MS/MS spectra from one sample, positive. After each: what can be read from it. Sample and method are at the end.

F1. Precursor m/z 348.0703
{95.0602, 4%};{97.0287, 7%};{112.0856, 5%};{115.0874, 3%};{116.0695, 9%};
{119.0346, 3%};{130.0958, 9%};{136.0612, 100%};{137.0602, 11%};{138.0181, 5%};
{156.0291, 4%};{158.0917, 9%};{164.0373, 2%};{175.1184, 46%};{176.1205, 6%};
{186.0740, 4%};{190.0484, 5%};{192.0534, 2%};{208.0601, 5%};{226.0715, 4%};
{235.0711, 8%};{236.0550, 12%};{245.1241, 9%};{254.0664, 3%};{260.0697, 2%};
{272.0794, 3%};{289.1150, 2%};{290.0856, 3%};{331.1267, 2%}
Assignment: Fragments: 158.0917 C6H12N3O2+, 136.0612 C5H6N5+, 116.0695 C5H10NO2+. [M+H]+ of C10H14N5O7P: adenosine 5'-monophosphate, Nc1ncnc2c1ncn2C1OC(COP(=O)(O)O)C(O)C1O, or an isomer much like it. Estimated probability 0.94. Observed at 0.5 min.
Structure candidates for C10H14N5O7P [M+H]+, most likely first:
- adenosine 5'-monophosphate, Nc1ncnc2c1ncn2C1OC(COP(=O)(O)O)C(O)C1O, p=44%
- 2'-Adenylic acid, Nc1ncnc2c1ncn2C1OC(CO)C(O)C1OP(=O)(O)O, p=14%
- 3'-AMP, Nc1ncnc2c1ncn2C1OC(CO)C(OP(=O)(O)O)C1O, p=8%
- 7-(5-O-phosphono-ribofuranosyl)-7H-purin-2-amine, N=c1nc2ncn(C3OC(COP(=O)(O)O)C(O)C3O)c2c[nH]1, p=6%
- Nc1ncnc2c1ncn2C1(O)OCC(OCP(=O)(O)O)C1O, p=5%
- not listed, p=23%

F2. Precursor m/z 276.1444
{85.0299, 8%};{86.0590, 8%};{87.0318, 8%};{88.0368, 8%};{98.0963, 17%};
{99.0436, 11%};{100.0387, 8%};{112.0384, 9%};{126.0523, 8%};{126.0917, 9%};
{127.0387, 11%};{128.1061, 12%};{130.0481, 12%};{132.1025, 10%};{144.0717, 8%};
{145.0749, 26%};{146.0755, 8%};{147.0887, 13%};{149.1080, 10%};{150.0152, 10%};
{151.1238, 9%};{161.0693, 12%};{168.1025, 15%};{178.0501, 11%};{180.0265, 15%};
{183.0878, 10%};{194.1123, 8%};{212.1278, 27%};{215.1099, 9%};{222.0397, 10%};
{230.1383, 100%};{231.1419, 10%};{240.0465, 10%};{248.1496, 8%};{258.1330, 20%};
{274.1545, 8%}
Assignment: Peaks explained: 230.1383 C11H20NO4+, 212.1278 C11H18NO3+. Ion formula C12H22NO6+; adduct and structure open. Likely class: Carboxylic acids and derivatives. Estimated probability 0.96. Observed at 0.6 min.

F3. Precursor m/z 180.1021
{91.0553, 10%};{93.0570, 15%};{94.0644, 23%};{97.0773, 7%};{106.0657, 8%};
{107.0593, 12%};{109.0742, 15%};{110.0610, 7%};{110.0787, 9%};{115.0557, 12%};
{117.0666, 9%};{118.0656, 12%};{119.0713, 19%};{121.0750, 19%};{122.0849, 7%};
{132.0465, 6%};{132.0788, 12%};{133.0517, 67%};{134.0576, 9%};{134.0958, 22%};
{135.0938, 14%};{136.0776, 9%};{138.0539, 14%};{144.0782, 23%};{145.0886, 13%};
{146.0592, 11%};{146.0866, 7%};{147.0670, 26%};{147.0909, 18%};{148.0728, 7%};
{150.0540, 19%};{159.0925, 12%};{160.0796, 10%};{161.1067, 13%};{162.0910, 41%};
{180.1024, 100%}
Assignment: Main product ions: 162.0910 C10H12NO+, 134.0958 C9H12N+, 94.0644 C6H8N+. Likely formula C10H13NO2 ([M+H]+, ion C10H14NO2+). Estimated probability 0.90. Observed at 0.9 min.

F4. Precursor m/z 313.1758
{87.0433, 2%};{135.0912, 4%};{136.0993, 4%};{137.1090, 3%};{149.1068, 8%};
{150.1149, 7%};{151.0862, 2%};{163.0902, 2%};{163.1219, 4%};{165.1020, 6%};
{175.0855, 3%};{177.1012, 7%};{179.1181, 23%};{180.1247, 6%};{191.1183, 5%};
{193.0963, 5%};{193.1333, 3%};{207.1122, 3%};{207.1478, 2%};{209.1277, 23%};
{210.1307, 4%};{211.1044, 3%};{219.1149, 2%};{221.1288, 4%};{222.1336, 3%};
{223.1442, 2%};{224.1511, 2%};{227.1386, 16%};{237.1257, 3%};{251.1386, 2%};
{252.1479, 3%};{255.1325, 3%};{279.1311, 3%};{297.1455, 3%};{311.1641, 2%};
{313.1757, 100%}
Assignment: Fragment formulas: 227.1386 C11H19N2O3+, 209.1277 C11H17N2O2+, 179.1181 C10H15N2O+, 149.1068 C9H13N2+. Formula C15H24N2O5 ([M+H]+), rings plus double bonds: 5. No structure assigned. Observed at 0.9 min.

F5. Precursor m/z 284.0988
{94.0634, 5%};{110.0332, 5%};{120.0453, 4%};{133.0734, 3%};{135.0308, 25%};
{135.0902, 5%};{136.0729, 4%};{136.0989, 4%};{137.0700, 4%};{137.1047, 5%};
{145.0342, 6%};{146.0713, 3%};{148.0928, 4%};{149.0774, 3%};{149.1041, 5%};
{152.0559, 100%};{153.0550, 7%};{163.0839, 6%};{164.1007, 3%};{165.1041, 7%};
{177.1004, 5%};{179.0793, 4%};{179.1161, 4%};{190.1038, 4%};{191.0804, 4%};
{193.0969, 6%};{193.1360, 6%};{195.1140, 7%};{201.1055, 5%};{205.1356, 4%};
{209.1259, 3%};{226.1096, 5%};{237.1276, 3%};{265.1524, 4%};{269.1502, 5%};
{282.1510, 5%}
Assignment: Likely formula C10H13N5O5 ([M+H]+, ion C10H14N5O5+). Likely class: Purine nucleosides. Estimated probability 0.92. Observed at 1.0 min.
Structure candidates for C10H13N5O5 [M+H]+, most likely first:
- Guanosine, Nc1nc2c(ncn2C2OC(CO)C(O)C2O)c(=O)[nH]1, p=12%
- Crotonoside, Nc1nc(O)nc2c1ncn2C1OC(CO)C(O)C1O, p=8%
- not listed, p=80%

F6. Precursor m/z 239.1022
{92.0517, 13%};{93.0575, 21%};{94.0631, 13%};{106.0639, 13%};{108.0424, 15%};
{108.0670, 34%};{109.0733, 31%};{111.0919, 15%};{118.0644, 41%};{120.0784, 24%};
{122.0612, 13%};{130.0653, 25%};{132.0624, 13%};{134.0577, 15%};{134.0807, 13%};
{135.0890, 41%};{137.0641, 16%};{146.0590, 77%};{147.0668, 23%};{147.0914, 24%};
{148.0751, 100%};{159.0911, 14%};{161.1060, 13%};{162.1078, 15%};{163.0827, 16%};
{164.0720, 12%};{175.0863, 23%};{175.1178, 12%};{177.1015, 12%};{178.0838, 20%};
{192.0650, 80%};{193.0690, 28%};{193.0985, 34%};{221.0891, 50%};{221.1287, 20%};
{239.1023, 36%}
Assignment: Fragment formulas: 192.0650 C10H10NO3+, 148.0751 C9H10NO+, 146.0590 C9H8NO+. Likely formula C11H14N2O4 ([M+H]+, ion C11H15N2O4+). Estimated probability 0.95. Observed at 1.2 min.

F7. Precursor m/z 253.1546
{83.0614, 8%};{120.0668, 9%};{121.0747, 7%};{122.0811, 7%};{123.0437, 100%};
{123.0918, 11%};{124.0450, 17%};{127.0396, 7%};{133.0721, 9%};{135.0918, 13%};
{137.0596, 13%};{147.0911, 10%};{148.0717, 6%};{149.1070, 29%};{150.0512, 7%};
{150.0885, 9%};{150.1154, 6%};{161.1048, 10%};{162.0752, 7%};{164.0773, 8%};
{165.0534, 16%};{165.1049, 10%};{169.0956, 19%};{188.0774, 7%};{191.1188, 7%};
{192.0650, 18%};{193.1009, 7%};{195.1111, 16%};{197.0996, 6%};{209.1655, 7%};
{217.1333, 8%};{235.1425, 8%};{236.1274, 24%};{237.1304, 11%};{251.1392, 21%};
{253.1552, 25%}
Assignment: Fragments: 236.1274 C13H18NO3+, 165.0534 C9H9O3+, 149.1070 C9H13N2+, 123.0437 C7H7O2+. Best ion formula, uncertain: C13H21N2O3+. Estimated probability 0.84. Observed at 1.2 min.
Structure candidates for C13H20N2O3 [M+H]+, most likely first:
- N-(4-aminobutyl)-3-(3,4-dihydroxyphenyl)propanimidic acid, NCCCCNC(=O)CCc1ccc(O)c(O)c1, p=14%
- not listed, p=86%

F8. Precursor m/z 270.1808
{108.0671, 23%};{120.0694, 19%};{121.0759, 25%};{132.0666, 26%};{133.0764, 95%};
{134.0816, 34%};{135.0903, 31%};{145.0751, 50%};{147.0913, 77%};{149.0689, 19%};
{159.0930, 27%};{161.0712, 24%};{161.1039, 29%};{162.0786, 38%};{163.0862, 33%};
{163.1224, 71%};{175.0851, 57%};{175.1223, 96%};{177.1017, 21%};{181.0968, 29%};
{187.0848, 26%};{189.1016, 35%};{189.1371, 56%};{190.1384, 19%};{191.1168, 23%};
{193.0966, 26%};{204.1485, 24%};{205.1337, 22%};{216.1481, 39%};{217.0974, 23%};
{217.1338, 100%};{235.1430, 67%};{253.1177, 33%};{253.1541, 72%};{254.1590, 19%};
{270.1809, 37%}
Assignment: Peaks explained: 217.1338 C13H17N2O+, 175.1223 C11H15N2+, 147.0913 C9H11N2+, 133.0764 C8H9N2+. Best ion formula, uncertain: C13H24N3O3+. Estimated probability 0.51. Observed at 1.3 min.

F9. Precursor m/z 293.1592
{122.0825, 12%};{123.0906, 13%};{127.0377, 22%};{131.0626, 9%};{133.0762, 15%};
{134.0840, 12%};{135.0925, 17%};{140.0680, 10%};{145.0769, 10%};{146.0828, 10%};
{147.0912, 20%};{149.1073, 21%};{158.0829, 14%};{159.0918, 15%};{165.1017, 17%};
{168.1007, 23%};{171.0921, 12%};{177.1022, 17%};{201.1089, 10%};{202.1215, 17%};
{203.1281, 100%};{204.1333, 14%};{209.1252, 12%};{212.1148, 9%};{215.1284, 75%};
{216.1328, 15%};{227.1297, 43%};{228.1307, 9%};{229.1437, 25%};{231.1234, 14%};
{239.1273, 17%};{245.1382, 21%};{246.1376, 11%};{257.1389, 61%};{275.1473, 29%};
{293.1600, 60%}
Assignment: Likely formula C14H20N4O3 ([M+H]+, ion C14H21N4O3+). Estimated probability 0.93. Observed at 1.7 min.

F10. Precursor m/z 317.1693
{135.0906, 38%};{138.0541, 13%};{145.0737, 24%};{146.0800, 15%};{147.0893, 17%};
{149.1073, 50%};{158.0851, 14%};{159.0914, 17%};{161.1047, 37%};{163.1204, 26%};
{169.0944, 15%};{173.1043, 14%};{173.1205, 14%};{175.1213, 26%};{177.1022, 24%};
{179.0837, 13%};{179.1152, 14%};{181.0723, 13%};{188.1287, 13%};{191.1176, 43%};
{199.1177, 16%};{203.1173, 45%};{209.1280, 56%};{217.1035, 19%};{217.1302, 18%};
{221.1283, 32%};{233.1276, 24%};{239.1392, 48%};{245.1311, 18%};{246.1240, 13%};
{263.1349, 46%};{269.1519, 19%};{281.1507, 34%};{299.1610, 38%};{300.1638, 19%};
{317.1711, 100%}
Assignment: Likely formula C14H24N2O6 ([M+H]+, ion C14H25N2O6+). Likely class: Diazines. Estimated probability 0.91. Observed at 2.1 min.

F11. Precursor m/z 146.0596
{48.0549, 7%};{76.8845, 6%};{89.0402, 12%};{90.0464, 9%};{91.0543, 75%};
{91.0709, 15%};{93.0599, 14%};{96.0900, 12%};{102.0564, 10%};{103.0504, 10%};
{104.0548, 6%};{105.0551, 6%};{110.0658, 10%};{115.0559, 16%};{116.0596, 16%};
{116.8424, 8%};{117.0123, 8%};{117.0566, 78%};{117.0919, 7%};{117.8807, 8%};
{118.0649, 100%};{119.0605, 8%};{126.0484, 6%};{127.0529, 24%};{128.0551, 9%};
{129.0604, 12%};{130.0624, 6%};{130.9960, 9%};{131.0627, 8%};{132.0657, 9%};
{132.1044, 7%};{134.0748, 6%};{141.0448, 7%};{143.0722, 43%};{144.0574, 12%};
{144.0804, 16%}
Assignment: Assigned ions: 118.0649 C8H8N+, 91.0543 C7H7+. Ion formula C9H8NO+; adduct and structure open. Likely class: Indoles and derivatives. May be an in-source fragment. Estimated probability 1.00. Observed at 2.2 min.

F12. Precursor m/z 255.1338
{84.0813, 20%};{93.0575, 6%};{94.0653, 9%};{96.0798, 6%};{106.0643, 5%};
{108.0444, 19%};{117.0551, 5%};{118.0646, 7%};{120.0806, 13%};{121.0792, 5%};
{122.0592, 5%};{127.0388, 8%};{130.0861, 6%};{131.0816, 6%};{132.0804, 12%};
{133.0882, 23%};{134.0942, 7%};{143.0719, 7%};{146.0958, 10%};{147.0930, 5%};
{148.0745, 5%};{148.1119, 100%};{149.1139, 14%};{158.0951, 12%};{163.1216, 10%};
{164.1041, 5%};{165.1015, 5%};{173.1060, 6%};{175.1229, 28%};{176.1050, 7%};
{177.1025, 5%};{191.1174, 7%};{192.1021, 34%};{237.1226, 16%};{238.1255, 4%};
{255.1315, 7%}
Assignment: Likely formula C12H18N2O4 ([M+H]+, ion C12H19N2O4+). Estimated probability 0.86. Observed at 2.3 min.
Structure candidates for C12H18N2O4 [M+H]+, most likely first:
- pyrraline, NC(CCCCn1c(C=O)ccc1CO)C(=O)O, p=30%
- not listed, p=70%

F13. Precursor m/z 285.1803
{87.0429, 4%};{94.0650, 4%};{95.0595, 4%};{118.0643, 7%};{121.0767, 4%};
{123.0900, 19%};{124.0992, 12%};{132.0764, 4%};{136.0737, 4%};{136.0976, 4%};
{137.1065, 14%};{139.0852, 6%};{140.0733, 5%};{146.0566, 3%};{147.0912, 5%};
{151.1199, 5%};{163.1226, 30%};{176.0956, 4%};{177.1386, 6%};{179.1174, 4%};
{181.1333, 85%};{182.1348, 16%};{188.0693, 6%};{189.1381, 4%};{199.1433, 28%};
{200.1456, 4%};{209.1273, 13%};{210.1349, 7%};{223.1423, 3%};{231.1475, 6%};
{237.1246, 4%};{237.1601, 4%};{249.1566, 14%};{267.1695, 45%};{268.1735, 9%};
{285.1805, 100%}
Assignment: Assigned ions: 267.1695 C14H23N2O3+, 199.1433 C10H19N2O2+, 181.1333 C10H17N2O+, 163.1226 C10H15N2+. Ion formula C14H25N2O4+; adduct and structure open. Estimated probability 0.91. Observed at 2.3 min.

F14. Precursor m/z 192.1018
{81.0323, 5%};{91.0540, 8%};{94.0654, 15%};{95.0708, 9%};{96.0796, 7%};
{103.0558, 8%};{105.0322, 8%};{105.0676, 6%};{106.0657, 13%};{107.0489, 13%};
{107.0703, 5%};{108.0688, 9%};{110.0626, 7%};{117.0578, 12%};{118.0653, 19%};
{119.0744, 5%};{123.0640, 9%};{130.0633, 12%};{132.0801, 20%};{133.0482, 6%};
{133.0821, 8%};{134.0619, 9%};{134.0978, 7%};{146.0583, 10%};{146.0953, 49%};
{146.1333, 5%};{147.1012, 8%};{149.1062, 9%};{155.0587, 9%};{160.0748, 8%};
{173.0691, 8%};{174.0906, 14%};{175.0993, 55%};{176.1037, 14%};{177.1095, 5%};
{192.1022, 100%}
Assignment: Fragments: 146.0953 C10H12N+, 132.0801 C9H10N+. Ion formula C11H14NO2+; adduct and structure open. Estimated probability 0.98. Observed at 2.4 min.

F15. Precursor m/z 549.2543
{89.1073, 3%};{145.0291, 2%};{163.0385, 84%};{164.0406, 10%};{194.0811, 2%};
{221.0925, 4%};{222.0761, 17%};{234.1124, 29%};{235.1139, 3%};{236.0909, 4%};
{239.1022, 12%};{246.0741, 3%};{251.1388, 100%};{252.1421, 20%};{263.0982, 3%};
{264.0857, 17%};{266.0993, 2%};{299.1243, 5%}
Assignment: Likely formula C26H36N4O9 ([M+H]+, ion C26H37N4O9+). Estimated probability 0.92. Observed at 2.6 min.

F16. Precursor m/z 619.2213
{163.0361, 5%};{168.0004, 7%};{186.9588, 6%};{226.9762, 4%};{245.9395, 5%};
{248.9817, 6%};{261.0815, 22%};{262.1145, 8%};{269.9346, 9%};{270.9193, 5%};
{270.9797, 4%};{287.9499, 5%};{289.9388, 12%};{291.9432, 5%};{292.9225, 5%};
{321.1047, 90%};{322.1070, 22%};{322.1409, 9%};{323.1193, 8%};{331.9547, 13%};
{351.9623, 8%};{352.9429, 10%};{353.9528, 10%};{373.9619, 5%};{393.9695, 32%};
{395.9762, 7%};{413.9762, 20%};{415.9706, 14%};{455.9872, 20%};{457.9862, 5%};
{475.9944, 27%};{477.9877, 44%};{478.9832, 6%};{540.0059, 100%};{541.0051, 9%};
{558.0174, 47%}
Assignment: No annotation. Observed at 2.7 min.

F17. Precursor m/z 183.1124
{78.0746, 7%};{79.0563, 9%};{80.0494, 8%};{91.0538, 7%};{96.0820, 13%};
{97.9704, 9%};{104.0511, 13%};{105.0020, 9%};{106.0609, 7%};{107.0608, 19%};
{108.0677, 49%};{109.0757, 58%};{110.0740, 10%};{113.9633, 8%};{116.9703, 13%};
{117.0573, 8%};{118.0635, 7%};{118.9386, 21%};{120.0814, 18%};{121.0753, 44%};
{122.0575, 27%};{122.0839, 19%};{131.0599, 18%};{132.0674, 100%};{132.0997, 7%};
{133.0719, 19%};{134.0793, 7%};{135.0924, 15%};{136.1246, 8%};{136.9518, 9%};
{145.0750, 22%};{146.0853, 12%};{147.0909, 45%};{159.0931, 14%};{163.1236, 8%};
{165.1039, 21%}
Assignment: Assigned ions: 147.0909 C9H11N2+, 121.0753 C7H9N2+, 109.0757 C6H9N2+. Likely formula C9H14N2O2 ([M+H]+, ion C9H15N2O2+). Likely class: Diazines. Estimated probability 0.93. Observed at 2.9 min.

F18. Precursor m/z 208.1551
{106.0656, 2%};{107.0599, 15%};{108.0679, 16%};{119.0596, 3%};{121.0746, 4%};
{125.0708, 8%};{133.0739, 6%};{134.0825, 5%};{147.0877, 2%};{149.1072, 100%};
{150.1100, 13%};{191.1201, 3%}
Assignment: Main product ions: 149.1072 C9H13N2+, 107.0599 C6H7N2+. Likely formula C10H17N5 ([M+H]+, ion C10H18N5+). Estimated probability 0.91. Observed at 3.5 min.

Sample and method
Species: Solanum tuberosum
Mass spectrometer: maXis Impact
Preparation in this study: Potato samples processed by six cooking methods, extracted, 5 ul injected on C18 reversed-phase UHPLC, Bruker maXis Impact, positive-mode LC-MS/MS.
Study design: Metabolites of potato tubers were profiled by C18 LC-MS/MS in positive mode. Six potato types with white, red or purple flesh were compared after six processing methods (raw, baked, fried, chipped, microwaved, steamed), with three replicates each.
Sample metadata: method: C18 reversed-phase, positive polarity, maXis Impact; strain: Purple Majesty; flesh color: Purple; material: potato tuber; treatment: Fries
Study: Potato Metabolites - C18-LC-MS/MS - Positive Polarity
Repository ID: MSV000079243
